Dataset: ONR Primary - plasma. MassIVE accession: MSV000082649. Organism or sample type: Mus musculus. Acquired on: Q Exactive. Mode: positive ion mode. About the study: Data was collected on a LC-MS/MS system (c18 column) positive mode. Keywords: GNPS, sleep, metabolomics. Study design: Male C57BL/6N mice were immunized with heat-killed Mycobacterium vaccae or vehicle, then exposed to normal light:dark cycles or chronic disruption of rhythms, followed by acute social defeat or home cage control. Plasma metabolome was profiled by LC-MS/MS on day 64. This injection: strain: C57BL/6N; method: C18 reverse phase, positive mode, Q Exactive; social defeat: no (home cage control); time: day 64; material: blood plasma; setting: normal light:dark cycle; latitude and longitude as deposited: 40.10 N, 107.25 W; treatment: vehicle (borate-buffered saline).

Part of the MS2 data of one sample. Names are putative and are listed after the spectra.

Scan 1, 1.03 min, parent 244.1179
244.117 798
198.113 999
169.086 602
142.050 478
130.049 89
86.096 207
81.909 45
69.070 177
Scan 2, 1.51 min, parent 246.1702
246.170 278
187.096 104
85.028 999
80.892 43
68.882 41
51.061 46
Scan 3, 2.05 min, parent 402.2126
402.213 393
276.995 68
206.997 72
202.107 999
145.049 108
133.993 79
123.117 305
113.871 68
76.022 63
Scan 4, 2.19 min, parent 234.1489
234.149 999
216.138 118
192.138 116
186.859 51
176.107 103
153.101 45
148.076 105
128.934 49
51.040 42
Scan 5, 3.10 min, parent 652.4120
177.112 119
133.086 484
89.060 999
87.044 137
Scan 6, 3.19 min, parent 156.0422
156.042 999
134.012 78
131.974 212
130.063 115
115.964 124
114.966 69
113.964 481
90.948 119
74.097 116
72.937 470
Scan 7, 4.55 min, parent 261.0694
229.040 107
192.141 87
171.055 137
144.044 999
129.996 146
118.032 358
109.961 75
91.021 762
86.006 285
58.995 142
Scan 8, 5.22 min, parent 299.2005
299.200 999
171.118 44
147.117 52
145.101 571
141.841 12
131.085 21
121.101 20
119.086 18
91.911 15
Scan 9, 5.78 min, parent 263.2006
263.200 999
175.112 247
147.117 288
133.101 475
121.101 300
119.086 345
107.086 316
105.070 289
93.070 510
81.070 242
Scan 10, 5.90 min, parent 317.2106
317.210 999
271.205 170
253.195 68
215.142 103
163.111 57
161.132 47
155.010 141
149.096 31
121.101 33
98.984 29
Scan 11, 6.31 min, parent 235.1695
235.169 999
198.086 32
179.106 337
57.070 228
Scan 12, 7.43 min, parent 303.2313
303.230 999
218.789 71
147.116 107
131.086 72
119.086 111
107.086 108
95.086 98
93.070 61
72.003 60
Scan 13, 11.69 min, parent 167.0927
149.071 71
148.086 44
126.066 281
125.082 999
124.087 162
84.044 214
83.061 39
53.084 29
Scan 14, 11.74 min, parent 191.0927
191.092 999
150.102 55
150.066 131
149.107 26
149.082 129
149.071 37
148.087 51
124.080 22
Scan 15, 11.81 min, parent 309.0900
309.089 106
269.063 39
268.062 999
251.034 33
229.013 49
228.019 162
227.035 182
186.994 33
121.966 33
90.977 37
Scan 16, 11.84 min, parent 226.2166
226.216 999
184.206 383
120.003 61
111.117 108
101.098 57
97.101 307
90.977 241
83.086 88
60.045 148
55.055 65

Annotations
1 (244.1179): C11H18NO5+; most likely C11H17NO5 as [M+H]+. No structure assigned.
Peak assignments: 69.070 = C5H9+ (loss of C6H9NO5); 86.096 = C5H12N+ (loss of C6H6O5); 130.049 = C5H8NO3+ (loss of C6H10O2); 142.050 = C6H8NO3+ (loss of C5H10O2); 169.086 = C9H13O3+ (loss of C2H5NO2); 198.113 = C10H16NO3+ (loss of CH2O2); 244.117 = C11H18NO5+ (precursor)
Chance of each structure for C11H17NO5 [M+H]+: CC(C)CC(C(=O)O)N1CC(C(=O)O)CC1=O, p=37%; CCC(C)C(C(=O)O)N1CC(C(=O)O)CC1=O, p=5%; something else, p=58%
2 (246.1702): Ion formula C12H24NO4+; adduct and structure open.
Peak assignments: 85.028 = C4H5O2+ (loss of C8H19NO2); 187.096 = C9H15O4+ (loss of C3H9N); 246.170 = C12H24NO4+ (precursor)
3 (402.2126): C19H32NO8+; most likely C19H31NO8 as [M+H]+. No structure assigned. (p = 0.94).
Peak assignments: 123.117 = C9H15+; 145.049 = C6H9O4+; 202.107 = C9H16NO4+; 402.213 = C19H32NO8+ (precursor)
Chance of each structure for C19H31NO8 [M+H]+: CC1(C)CC(OC(=O)CCC(=O)O)CC(C)(C)N1CCOC(=O)CCC(=O)O (in silico), p=22%; something else, p=78%
4 (234.1489): Ion formula C14H20NO2+; adduct and structure open. (p = 1.00).
Peak assignments: 148.076 = C9H10NO+ (loss of C5H10O); 176.107 = C11H14NO+ (loss of C3H6O); 192.138 = C12H18NO+ (loss of C2H2O); 216.138 = C14H18NO+ (loss of H2O); 234.149 = C14H20NO2+ (precursor)
5 (652.4120): Formula C28H58O15, ion [M+NH4]+. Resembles HO-PEG14-OH (O(CCOCCOCCOCCOCCO)CCOCCOCCOCCOCCOCCOCCOCCOCCO) but not peak for peak; possibly an isomer.
Peak assignments: 87.044 = C4H7O2+; 89.060 = C4H9O2+; 133.086 = C6H13O3+; 177.112 = C8H17O4+
6 (156.0422): No confident match or formula.
7 (261.0694): Ion formula C13H13N2O2S+; adduct and structure open.
Peak assignments: 58.995 = C2H3S+; 86.006 = C3H4NS+ (loss of C10H9NO2); 91.021 = C3H7OS+ (loss of C10H6N2O); 118.032 = C4H8NOS+ (loss of C9H5NO); 129.996 = C4H4NO2S+ (loss of C9H9N); 144.044 = C9H6NO+ (loss of C4H7NOS); 171.055 = C10H7N2O+ (loss of C3H6OS)
8 (299.2005): Ion formula C20H27O2+; adduct and structure open. (p = 1.00).
Peak assignments: 145.101 = C11H13+ (loss of C9H14O2); 147.117 = C11H15+ (loss of C9H12O2); 171.118 = C13H15+ (loss of C7H12O2); 299.200 = C20H27O2+ (precursor)
9 (263.2006): Ion formula C17H27O2+; adduct and structure open. (p = 1.00).
Peak assignments: 81.070 = C6H9+ (loss of C11H18O2); 93.070 = C7H9+ (loss of C10H18O2); 105.070 = C8H9+ (loss of C9H18O2); 107.086 = C8H11+ (loss of C9H16O2); 119.086 = C9H11+ (loss of C8H16O2); 121.101 = C9H13+ (loss of C8H14O2); 133.101 = C10H13+ (loss of C7H14O2); 147.117 = C11H15+ (loss of C6H12O2); 175.112 = C12H15O+ (loss of C5H12O); 263.200 = C17H27O2+ (precursor)
10 (317.2106): C20H29O3+; most likely C20H28O3 as [M+H]+. No structure assigned.
Peak assignments: 121.101 = C9H13+ (loss of C11H16O3); 149.096 = C10H13O+ (loss of C10H16O2); 161.132 = C12H17+ (loss of C8H12O3); 163.111 = C11H15O+ (loss of C9H14O2); 215.142 = C15H19O+ (loss of C5H10O2); 253.195 = C19H25+ (loss of CH2O2 + H2O); 271.205 = C19H27O+ (loss of CH2O2); 317.210 = C20H29O3+ (precursor)
Chance of each structure for C20H28O3 [M+H]+: 7-oxo-13-epi-pimara-8,15-dien-18-oic acid, C=CC1(C)CCC2=C(C1)C(=O)CC1C(C)(C(=O)O)CCCC21C, p=25%; C=CC1(C)CCC2=C(CCC3C(C)(C(=O)O)CCCC23C)C1=O, p=16%; C=C1C(=O)C23CCC4C(C)(C(=O)O)CCCC4(C)C2CCC1C3, p=7%; C=CC1(C)CC2CCC3C(C)(C(=O)O)CCCC3(C)C2=CC1=O, p=7%; CC(C)C1=CCC2C(=CCC3C(C)(C(=O)O)CCCC23C)C1=O, p=6%; something else, p=39%
11 (235.1695): C15H23O2+; most likely C15H22O2 as [M+H]+. No structure assigned. (p = 0.91).
Peak assignments: 57.070 = C4H9+ (loss of C11H14O2); 179.106 = C11H15O2+ (loss of C4H8); 235.169 = C15H23O2+ (precursor)
Chance of each structure for C15H22O2 [M+H]+: 3,5-Ditert-butyl-4-hydroxybenzaldehyde, CC(C)(C)c1cc(C=O)cc(C(C)(C)C)c1O, p=44%; 3,5-Di-tert-butylsalicylaldehyde, CC(C)(C)c1cc(C=O)c(O)c(C(C)(C)C)c1, p=13%; [2,6-di(butan-2-yl)phenyl] formate, CCC(C)c1cccc(C(C)CC)c1OC=O, p=4%; something else, p=39%
12 (303.2313): Ion formula C20H31O2+; adduct and structure open.
Peak assignments: 93.070 = C7H9+; 95.086 = C7H11+; 107.086 = C8H11+ (loss of C12H20O2); 119.086 = C9H11+ (loss of C11H20O2); 131.086 = C10H11+ (loss of C10H20O2); 147.116 = C11H15+ (loss of C9H16O2); 303.230 = C20H31O2+ (precursor)
13 (167.0927): C7H11N4O+; most likely C7H10N4O as [M+H]+. No structure assigned.
Peak assignments: 84.044 = C4H6NO+ (loss of C3H5N3); 124.087 = C6H10N3+ (loss of HNCO); 125.082 = C5H9N4+ (loss of C2H2O); 126.066 = C5H8N3O+ (loss of C2H3N)
Chance of each structure for C7H10N4O [M+H]+: N-(2-amino-6-methylpyrimidin-4-yl)acetamide, CC(=O)Nc1cc(C)nc(N)n1, p=20%; CC(=O)Nc1nc(N)ncc1C (in silico), p=3%; CC(=O)Nc1nnc(C)c(C)n1 (in silico), p=3%; something else, p=74%
14 (191.0927): Ion formula C9H11N4O+; adduct and structure open.
Peak assignments: 148.087 = C8H10N3+ (loss of HNCO); 149.071 = C8H9N2O+ (loss of CH2N2); 149.082 = C7H9N4+ (loss of C2H2O); 150.066 = C7H8N3O+ (loss of C2H3N); 191.092 = C9H11N4O+ (precursor)
15 (309.0900): No confident match or formula.
16 (226.2166): Ion formula C14H28NO+; adduct and structure open. (p = 1.00).
Peak assignments: 55.055 = C4H7+ (loss of C10H21NO); 60.045 = C2H6NO+ (loss of C12H22); 83.086 = C6H11+ (loss of C8H17NO); 97.101 = C7H13+ (loss of C7H15NO); 111.117 = C8H15+ (loss of C6H13NO); 184.206 = C12H26N+ (loss of C2H2O); 226.216 = C14H28NO+ (precursor)
